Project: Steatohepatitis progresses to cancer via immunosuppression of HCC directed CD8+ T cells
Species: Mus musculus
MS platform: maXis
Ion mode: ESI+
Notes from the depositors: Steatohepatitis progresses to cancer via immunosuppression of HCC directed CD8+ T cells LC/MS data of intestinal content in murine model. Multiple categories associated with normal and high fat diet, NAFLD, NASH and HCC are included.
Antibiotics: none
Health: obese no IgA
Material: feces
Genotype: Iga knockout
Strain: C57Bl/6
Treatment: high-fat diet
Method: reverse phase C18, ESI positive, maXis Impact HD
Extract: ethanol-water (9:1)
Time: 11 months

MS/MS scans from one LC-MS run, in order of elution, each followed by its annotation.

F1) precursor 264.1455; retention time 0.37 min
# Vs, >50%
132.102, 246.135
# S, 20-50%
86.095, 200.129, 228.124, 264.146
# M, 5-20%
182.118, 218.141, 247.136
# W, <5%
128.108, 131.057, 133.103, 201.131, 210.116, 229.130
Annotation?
Ion C11H22NO6+, likely [M+H]+ of C11H21NO6; structure open. Class: Carboxylic acids and derivatives.
Ranked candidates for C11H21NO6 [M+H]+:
- CC(C)CC(NCC(=O)C(O)C(O)CO)C(=O)O, p=0.08
- CC(C)CC(NC1OC(CO)C(O)C1O)C(=O)O (in silico), p=0.03
- CC(C)CC(NC(=O)CC(O)C(O)CO)C(=O)O (in silico), p=0.03
- none of these, p=0.86
Assigned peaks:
- 132.102 = C6H14NO2+
- 182.118 = C10H16NO2+
- 200.129 = C10H18NO3+
- 228.124 = C11H18NO4+
- 246.135 = C11H20NO5+
- 264.146 = C11H22NO6+ (precursor)

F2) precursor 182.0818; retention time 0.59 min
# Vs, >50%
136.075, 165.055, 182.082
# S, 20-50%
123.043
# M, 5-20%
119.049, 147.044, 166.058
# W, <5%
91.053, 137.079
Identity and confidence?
Tyrosine, C9H11NO3, [M+H]+, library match (level 2). SMILES NC(Cc1ccc(O)cc1)C(=O)O No standard was run, so an isomer is possible.
Assigned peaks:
- 119.049 = C8H7O+
- 123.043 = C7H7O2+
- 136.075 = C8H10NO+
- 147.044 = C9H7O2+
- 165.055 = C9H9O3+
- 182.082 = C9H12NO3+ (precursor)

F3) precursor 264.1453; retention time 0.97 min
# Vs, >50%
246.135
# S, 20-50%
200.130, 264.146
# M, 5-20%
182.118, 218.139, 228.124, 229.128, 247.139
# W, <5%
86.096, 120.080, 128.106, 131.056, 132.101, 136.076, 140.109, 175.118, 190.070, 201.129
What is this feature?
Ion C11H22NO6+, likely [M+H]+ of C11H21NO6; structure open.
Ranked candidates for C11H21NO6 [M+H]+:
- CC(C)CC(NCC(=O)C(O)C(O)CO)C(=O)O, p=0.19
- CC(C)CC(NCC1(O)OCC(O)C1O)C(=O)O (in silico), p=0.11
- CCC(C)C(NCC(=O)C(O)C(O)CO)C(=O)O, p=0.04
- none of these, p=0.66
Assigned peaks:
- 182.118 = C10H16NO2+
- 218.139 = C10H20NO4+
- 228.124 = C11H18NO4+
- 246.135 = C11H20NO5+
- 264.146 = C11H22NO6+ (precursor)

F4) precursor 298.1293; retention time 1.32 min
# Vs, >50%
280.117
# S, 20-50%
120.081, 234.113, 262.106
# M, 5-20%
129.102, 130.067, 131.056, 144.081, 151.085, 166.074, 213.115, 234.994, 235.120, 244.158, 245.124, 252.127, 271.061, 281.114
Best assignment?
The ion is C14H20NO6+.
Assigned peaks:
- 120.081 = C8H10N+
- 144.081 = C10H10N+
- 234.113 = C13H16NO3+
- 235.120 = C13H17NO3+•
- 280.117 = C14H18NO5+

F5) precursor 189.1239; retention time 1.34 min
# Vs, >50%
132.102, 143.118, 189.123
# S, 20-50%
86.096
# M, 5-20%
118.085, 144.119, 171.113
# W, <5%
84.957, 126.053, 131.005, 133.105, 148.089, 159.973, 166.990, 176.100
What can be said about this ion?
Ion C8H17N2O3+, likely [M+H]+ of C8H16N2O3; structure open.
Ranked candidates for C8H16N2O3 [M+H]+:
- Gly-Ile, CCC(C)C(NC(=O)CN)C(=O)O, p=0.17
- none of these, p=0.83
Assigned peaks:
- 86.096 = C5H12N+
- 132.102 = C6H14NO2+
- 143.118 = C7H15N2O+
- 171.113 = C8H15N2O2+
- 189.123 = C8H17N2O3+ (precursor)

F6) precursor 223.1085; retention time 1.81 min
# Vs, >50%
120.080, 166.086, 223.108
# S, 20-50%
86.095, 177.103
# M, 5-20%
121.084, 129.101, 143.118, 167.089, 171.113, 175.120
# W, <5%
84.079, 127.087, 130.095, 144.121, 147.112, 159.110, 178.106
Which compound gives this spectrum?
Glycyl-phenylalanine, NCC(=O)NC(Cc1ccccc1)C(=O)O or a close isomer (C11H14N2O3, [M+H]+).
Ranked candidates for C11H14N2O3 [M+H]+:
- Glycyl-phenylalanine, NCC(=O)NC(Cc1ccccc1)C(=O)O, p=0.96
- none of these, p=0.04
Assigned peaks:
- 120.080 = C8H10N+
- 166.086 = C9H12NO2+
- 177.103 = C10H13N2O+
- 223.108 = C11H15N2O3+ (precursor)

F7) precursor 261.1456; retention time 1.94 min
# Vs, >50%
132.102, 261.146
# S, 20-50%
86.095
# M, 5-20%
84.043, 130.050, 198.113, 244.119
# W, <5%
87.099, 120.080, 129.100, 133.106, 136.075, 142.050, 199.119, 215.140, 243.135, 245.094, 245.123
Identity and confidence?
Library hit: gamma-Glutamylleucine; C11H20N2O5; [M+H]+; CC(C)CC(NC(=O)CCC(N)C(=O)O)C(=O)O. Stereochemistry is not determined.
Assigned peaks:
- 130.050 = C5H8NO3+
- 132.102 = C6H14NO2+
- 142.050 = C6H8NO3+
- 198.113 = C10H16NO3+
- 244.119 = C11H18NO5+
- 261.146 = C11H21N2O5+ (precursor)

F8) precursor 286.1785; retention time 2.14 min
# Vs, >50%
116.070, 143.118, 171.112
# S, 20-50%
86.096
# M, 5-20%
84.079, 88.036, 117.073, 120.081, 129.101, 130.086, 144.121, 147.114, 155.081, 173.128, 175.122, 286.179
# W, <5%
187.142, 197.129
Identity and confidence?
Ion C13H24N3O4+, likely [M+H]+ of C13H23N3O4; structure open.
Ranked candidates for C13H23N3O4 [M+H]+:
- Gly-Leu-Pro, CC(C)CC(NC(=O)CN)C(=O)N1CCCC1C(=O)O, p=0.26
- Gly-Ile-Pro, CCC(C)C(NC(=O)CN)C(=O)N1CCCC1C(=O)O, p=0.11
- CC(C)CC(N)C(=O)NCC(=O)N1CCCC1C(=O)O, p=0.05
- none of these, p=0.58
Assigned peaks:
- 86.096 = C5H12N+
- 116.070 = C5H10NO2+
- 120.081 = C8H10N+
- 129.101 = C6H13N2O+
- 130.086 = C6H12NO2+
- 143.118 = C7H15N2O+
- 155.081 = C7H11N2O2+
- 171.112 = C8H15N2O2+
- 173.128 = C8H17N2O2+
- 175.122 = C11H15N2+
- 197.129 = C10H17N2O2+
- 286.179 = C13H24N3O4+ (precursor)

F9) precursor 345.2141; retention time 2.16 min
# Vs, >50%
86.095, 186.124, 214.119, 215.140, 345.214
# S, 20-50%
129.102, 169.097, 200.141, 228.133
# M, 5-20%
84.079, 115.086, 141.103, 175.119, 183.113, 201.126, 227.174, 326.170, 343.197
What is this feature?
Ion C15H29N4O5+, likely [M+H]+ of C15H28N4O5; structure open.
Ranked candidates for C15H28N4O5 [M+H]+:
- Asn-Val-Ile, CCC(C)C(NC(=O)C(NC(=O)C(N)CC(N)=O)C(C)C)C(=O)O, p=0.07
- Asn-Val-Leu, CC(C)CC(NC(=O)C(NC(=O)C(N)CC(N)=O)C(C)C)C(=O)O, p=0.05
- Asn-Ile-Val, CCC(C)C(NC(=O)C(N)CC(N)=O)C(=O)NC(C(=O)O)C(C)C, p=0.03
- none of these, p=0.85
Assigned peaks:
- 115.086 = C5H11N2O+
- 129.102 = C6H13N2O+
- 141.103 = C7H13N2O+
- 169.097 = C8H13N2O2+
- 175.119 = C6H15N4O2+
- 183.113 = C9H15N2O2+
- 186.124 = C8H16N3O2+
- 201.126 = C12H15N3+•
- 214.119 = C9H16N3O3+
- 215.140 = C10H19N2O3+
- 227.174 = C12H23N2O2+
- 228.133 = C10H18N3O3+
- 345.214 = C15H29N4O5+ (precursor)

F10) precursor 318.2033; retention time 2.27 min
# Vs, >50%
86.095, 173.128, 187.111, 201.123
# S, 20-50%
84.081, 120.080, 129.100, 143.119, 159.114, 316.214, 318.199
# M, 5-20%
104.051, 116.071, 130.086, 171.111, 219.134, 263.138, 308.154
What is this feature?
Ion C14H28N3O5+, likely [M+H]+ of C14H27N3O5; structure open.
Assigned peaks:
- 84.081 = C5H10N+
- 86.095 = C5H12N+
- 116.071 = C5H10NO2+
- 120.080 = C8H10N+
- 130.086 = C6H12NO2+
- 159.114 = C7H15N2O2+
- 173.128 = C8H17N2O2+
- 187.111 = C11H13N3+•
- 201.123 = C9H17N2O3+
- 219.134 = C9H19N2O4+
- 318.199 = C14H28N3O5+ (precursor)

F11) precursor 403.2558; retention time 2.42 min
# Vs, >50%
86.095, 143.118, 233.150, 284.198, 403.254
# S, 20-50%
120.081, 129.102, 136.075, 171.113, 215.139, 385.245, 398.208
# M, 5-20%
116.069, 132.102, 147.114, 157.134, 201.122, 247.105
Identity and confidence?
Ion C18H35N4O6+, likely [M+H]+ of C18H34N4O6; structure open.
Assigned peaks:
- 120.081 = C8H10N+
- 129.102 = C6H13N2O+
- 132.102 = C6H14NO2+
- 136.075 = C8H10NO+
- 143.118 = C7H15N2O+
- 147.114 = C6H15N2O2+
- 157.134 = C8H17N2O+
- 171.113 = C8H15N2O2+
- 215.139 = C10H19N2O3+
- 233.150 = C10H21N2O4+
- 385.245 = C18H33N4O5+
- 403.254 = C18H35N4O6+ (precursor)

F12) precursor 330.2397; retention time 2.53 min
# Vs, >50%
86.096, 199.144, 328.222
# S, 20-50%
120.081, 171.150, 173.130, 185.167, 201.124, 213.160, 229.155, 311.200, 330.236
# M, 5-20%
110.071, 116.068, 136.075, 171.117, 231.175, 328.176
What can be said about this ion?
Ion C16H32N3O4+, likely [M+H]+ of C16H31N3O4; structure open.
Assigned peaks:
- 86.096 = C5H12N+
- 110.071 = C5H8N3+
- 120.081 = C8H10N+
- 136.075 = C8H10NO+
- 171.117 = C13H15+
- 171.150 = C9H19N2O+
- 199.144 = C10H19N2O2+
- 201.124 = C9H17N2O3+
- 213.160 = C11H21N2O2+
- 229.155 = C11H21N2O3+
- 330.236 = C16H32N3O4+ (precursor)

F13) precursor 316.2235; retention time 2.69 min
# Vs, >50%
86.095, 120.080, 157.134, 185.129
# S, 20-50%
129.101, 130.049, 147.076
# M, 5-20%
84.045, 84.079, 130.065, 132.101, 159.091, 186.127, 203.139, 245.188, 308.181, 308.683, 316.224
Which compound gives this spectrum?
Ion C15H30N3O4+, likely [M+H]+ of C15H29N3O4; structure open.
Assigned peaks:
- 84.045 = C4H6NO+
- 130.049 = C5H8NO3+
- 130.065 = C9H8N+
- 132.101 = C6H14NO2+
- 147.076 = C5H11N2O3+
- 157.134 = C8H17N2O+
- 159.091 = C10H11N2+
- 185.129 = C9H17N2O2+
- 186.127 = C13H16N+
- 203.139 = C9H19N2O3+
- 245.188 = C15H23N3+•
- 316.224 = C15H30N3O4+ (precursor)

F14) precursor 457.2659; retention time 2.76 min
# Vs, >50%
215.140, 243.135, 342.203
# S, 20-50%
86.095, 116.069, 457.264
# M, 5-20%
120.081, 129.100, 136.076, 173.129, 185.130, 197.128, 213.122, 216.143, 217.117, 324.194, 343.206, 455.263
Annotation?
Ion C21H37N4O7+, likely [M+H]+ of C21H36N4O7; structure open. Class: Carboxylic acids and derivatives.
Ranked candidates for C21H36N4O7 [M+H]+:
- CC(C)CC(NC(=O)C(N)CCC(=O)O)C(=O)NC(C(=O)N1CCCC1C(=O)O)C(C)C (in silico), p=0.07
- CCC(C)C(NC(=O)C(N)CCC(=O)O)C(=O)NC(C(=O)N1CCCC1C(=O)O)C(C)C (in silico), p=0.06
- none of these, p=0.87
Assigned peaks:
- 120.081 = C8H10N+
- 136.076 = C8H10NO+
- 173.129 = C8H17N2O2+
- 197.128 = C10H17N2O2+
- 215.140 = C10H19N2O3+
- 243.135 = C11H19N2O4+
- 342.203 = C16H28N3O5+
- 457.264 = C21H37N4O7+ (precursor)

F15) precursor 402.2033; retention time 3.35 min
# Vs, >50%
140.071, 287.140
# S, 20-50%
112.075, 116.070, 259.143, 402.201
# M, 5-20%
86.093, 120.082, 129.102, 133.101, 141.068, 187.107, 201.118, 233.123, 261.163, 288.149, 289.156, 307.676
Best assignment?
Ion C21H28N3O5+, likely [M+H]+ of C21H27N3O5; structure open.
Ranked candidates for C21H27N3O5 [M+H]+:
- CC(=O)N1CCCC1C(=O)NC(Cc1ccccc1)C(=O)N1CCCC1C(=O)O (in silico), p=0.23
- none of these, p=0.77
Assigned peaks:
- 112.075 = C6H10NO+
- 116.070 = C5H10NO2+
- 120.082 = C8H10N+
- 129.102 = C6H13N2O+
- 133.101 = C10H13+
- 140.071 = C7H10NO2+
- 187.107 = C8H15N2O3+
- 259.143 = C15H19N2O2+
- 261.163 = C20H21+
- 287.140 = C16H19N2O3+
- 288.149 = C19H18N3+
- 402.201 = C21H28N3O5+ (precursor)

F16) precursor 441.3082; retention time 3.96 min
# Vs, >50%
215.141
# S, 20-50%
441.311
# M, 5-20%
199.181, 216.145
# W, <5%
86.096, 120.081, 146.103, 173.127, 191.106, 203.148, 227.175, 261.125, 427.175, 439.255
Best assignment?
Ion C22H41N4O5+, likely [M+H]+ of C22H40N4O5; structure open. Class: Polypeptides.
Ranked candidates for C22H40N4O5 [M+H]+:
- CC(C)CC(N)C(=O)NC(CC(C)C)C(=O)N1CCCC1C(=O)NC(C(=O)O)C(C)C (in silico), p=0.05
- CCC(C)C(NC(=O)C(N)CC(C)C)C(=O)N1CCCC1C(=O)NC(C(=O)O)C(C)C (in silico), p=0.03
- CCC(C)C(N)C(=O)NC(CC(C)C)C(=O)N1CCCC1C(=O)NC(C(=O)O)C(C)C (in silico), p=0.03
- none of these, p=0.89
Assigned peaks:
- 199.181 = C11H23N2O+
- 215.141 = C13H17N3+•
- 441.311 = C22H41N4O5+ (precursor)

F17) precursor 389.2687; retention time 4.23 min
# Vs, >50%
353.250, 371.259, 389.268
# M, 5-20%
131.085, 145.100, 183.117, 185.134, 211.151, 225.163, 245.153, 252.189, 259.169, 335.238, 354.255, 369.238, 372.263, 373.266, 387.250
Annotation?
The ion is C24H37O4+.
Assigned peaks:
- 131.085 = C10H11+
- 145.100 = C11H13+
- 183.117 = C14H15+
- 185.134 = C14H17+
- 225.163 = C17H21+
- 245.153 = C16H21O2+
- 259.169 = C17H23O2+
- 335.238 = C24H31O+
- 353.250 = C24H33O2+
- 371.259 = C24H35O3+
- 389.268 = C24H37O4+ (precursor)

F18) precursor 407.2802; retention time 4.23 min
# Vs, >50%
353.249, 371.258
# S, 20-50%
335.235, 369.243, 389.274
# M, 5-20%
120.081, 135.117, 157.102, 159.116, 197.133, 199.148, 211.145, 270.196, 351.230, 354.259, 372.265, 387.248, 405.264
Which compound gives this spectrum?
Formula only (level 4): ion C24H39O5+; adduct uncertain.
Assigned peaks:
- 135.117 = C10H15+
- 157.102 = C12H13+
- 159.116 = C12H15+
- 197.133 = C15H17+
- 199.148 = C15H19+
- 270.196 = C19H26O+•
- 335.235 = C24H31O+
- 353.249 = C24H33O2+
- 371.258 = C24H35O3+
- 372.265 = C24H36O3+•

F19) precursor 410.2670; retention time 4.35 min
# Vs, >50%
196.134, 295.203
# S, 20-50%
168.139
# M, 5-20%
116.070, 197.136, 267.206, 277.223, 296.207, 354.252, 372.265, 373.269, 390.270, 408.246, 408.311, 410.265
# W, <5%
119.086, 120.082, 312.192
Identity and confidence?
Ion C21H36N3O5+, likely [M+H]+ of C21H35N3O5; structure open. Class: Carboxylic acids and derivatives.
Assigned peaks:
- 116.070 = C5H10NO2+
- 119.086 = C9H11+
- 168.139 = C10H18NO+
- 196.134 = C11H18NO2+
- 267.206 = C15H27N2O2+
- 295.203 = C16H27N2O3+
- 312.192 = C15H26N3O4+
- 410.265 = C21H36N3O5+ (precursor)

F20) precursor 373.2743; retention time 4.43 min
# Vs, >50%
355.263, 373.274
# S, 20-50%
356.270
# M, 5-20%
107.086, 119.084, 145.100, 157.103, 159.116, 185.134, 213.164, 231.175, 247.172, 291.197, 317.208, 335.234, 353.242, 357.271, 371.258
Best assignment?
The ion is C24H37O3+.
Assigned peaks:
- 107.086 = C8H11+
- 145.100 = C11H13+
- 185.134 = C14H17+
- 213.164 = C16H21+
- 231.175 = C16H23O+
- 291.197 = C18H27O3+
- 355.263 = C24H35O2+
- 356.270 = C24H36O2+•
- 373.274 = C24H37O3+ (precursor)

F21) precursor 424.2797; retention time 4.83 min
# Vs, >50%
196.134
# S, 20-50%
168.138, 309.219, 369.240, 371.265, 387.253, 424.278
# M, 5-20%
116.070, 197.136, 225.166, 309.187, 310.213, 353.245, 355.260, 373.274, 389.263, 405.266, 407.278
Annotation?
Ion C22H38N3O5+, likely [M+H]+ of C22H37N3O5; structure open.
Assigned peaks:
- 116.070 = C5H10NO2+
- 168.138 = C10H18NO+
- 196.134 = C11H18NO2+
- 309.219 = C17H29N2O3+
- 310.213 = C16H28N3O3+
- 353.245 = C19H33N2O4+
- 355.260 = C19H35N2O4+
- 369.240 = C19H33N2O5+
- 387.253 = C22H33N3O3+•
- 407.278 = C22H37N3O4+•
- 424.278 = C22H38N3O5+ (precursor)

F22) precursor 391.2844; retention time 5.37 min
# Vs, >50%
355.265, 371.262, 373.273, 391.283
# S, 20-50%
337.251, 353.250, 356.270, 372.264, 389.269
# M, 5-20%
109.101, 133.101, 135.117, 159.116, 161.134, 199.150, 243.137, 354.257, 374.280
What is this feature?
The ion is C24H39O4+. Possibly formed in the source.
Assigned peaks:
- 109.101 = C8H13+
- 133.101 = C10H13+
- 135.117 = C10H15+
- 159.116 = C12H15+
- 337.251 = C24H33O+
- 354.257 = C24H34O2+•
- 355.265 = C24H35O2+
- 373.273 = C24H37O3+
- 374.280 = C24H38O3+•
- 391.283 = C24H39O4+ (precursor)

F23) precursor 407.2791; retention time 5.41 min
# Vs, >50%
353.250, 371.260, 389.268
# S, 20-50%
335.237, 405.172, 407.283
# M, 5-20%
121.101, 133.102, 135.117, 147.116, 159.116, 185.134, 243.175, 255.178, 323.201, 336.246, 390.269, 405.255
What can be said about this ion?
The ion is C24H39O5+. Possibly formed in the source.
Assigned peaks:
- 121.101 = C9H13+
- 133.102 = C10H13+
- 135.117 = C10H15+
- 147.116 = C11H15+
- 243.175 = C17H23O+
- 323.201 = C22H27O2+
- 335.237 = C24H31O+
- 371.260 = C24H35O3+
- 389.268 = C24H37O4+
- 407.283 = C24H39O5+ (precursor)

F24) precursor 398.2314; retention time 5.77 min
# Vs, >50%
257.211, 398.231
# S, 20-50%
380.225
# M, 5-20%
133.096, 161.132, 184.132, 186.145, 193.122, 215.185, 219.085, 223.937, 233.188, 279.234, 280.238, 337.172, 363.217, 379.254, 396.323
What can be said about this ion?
LPE 12:0, C17H36NO7P, [M+H]+; lysophosphatidylethanolamine by its class-specific fragments. The spectrum gives chain length, not branching or attachment site.
Assigned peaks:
- 161.132 = C12H17+
- 193.122 = C12H17O2+
- 257.211 = C15H29O3+
- 398.231 = C17H37NO7P+ (precursor)

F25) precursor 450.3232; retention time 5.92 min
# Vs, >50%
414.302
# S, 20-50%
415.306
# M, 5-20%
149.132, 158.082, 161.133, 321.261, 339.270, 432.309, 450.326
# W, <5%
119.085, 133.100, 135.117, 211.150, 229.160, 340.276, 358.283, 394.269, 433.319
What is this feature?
C26H43NO5, [M+H]+: Glycoursodeoxycholic acid or an isomer (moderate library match). CC(CCC(=O)NCC(=O)O)C1CCC2C3C(O)CC4CC(O)CCC4(C)C3CCC12C Alternative with the same formula: glycodeoxycholic acid (CC(CCC(=O)NCC(=O)O)C1CCC2C3CCC4CC(O)CCC4(C)C3CC(O)C12C).
Assigned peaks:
- 135.117 = C10H15+
- 158.082 = C7H12NO3+
- 161.133 = C12H17+
- 229.160 = C16H21O+
- 339.270 = C24H35O+
- 414.302 = C26H40NO3+
- 432.309 = C26H42NO4+
- 450.326 = C26H44NO5+ (precursor)

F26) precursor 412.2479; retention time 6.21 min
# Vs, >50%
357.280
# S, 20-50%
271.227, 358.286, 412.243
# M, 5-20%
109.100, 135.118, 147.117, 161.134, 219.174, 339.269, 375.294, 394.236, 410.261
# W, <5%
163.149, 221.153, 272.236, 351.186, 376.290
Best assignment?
Lipid: LPE 13:0 (C18H38NO7P, [M+H]+). Branching and the place of the chain on the backbone are not determined.
Assigned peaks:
- 147.117 = C11H15+
- 163.149 = C12H19+
- 219.174 = C15H23O+
- 221.153 = C14H21O2+
- 271.227 = C16H31O3+
- 394.236 = C18H37NO6P+
- 412.243 = C18H39NO7P+ (precursor)

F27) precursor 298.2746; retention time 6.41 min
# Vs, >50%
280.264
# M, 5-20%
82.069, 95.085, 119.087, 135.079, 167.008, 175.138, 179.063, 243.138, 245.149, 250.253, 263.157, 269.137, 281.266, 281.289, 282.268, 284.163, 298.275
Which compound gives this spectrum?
The ion is C18H36NO2+.
Assigned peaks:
- 95.085 = C7H11+
- 250.253 = C17H32N+
- 280.264 = C18H34NO+
- 298.275 = C18H36NO2+ (precursor)

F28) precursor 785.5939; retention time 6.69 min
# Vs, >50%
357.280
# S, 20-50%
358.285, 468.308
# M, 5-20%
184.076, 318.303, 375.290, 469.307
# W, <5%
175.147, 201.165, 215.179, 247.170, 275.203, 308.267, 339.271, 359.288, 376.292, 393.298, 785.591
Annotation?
The ion is C48H81O8+.
Assigned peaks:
- 215.179 = C16H23+
- 357.280 = C24H37O2+
- 375.290 = C24H39O3+
- 468.308 = C26H44O7+•
- 785.591 = C48H81O8+ (precursor)

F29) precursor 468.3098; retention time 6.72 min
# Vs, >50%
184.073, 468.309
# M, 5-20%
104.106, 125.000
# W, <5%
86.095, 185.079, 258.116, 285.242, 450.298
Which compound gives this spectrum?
[M+H]+ of LPC 14:0, C22H46NO7P (rule-based lipid annotation). Branching and the place of the chain on the backbone are not determined.
Assigned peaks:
- 125.000 = C2H6O4P+
- 184.073 = C5H15NO4P+
- 285.242 = C17H33O3+
- 450.298 = C22H45NO6P+
- 468.309 = C22H47NO7P+ (precursor)
